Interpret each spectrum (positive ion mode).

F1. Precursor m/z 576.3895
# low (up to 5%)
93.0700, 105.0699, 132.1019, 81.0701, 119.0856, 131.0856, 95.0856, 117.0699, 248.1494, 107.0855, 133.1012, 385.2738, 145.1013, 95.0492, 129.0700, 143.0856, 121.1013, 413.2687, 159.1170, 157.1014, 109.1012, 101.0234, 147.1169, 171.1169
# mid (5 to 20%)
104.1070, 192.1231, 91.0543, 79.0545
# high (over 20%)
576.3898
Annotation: Ion formula C33H54NO7+; adduct and structure open. Estimated probability 0.99. RT 9.8 min.

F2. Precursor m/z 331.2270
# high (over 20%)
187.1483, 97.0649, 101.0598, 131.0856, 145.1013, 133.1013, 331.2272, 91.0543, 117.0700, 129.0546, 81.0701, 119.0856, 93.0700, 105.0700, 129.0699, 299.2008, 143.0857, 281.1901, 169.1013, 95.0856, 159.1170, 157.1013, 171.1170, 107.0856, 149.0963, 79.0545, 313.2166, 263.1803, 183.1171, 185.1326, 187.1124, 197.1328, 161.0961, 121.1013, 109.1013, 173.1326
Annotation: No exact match. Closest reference: FA 20:5;O ([M+H-H2O]+ 301.2162), shifted by +30.0106 (+CH2O). 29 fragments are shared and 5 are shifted. Ion formula C21H31O3+. The scaffold is a hypothesis. RT 9.9 min.

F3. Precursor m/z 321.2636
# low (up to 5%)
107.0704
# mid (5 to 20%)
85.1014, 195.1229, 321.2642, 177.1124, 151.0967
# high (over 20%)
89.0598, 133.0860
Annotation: Ion formula C17H37O5+; adduct and structure open. Estimated probability 1.00. RT 9.9 min.

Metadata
Source given for the study: Ocean Environmental Samples
Instrument: Q Exactive
Method: Q Exactive
Dataset: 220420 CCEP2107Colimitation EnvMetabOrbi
Keywords: Ocean
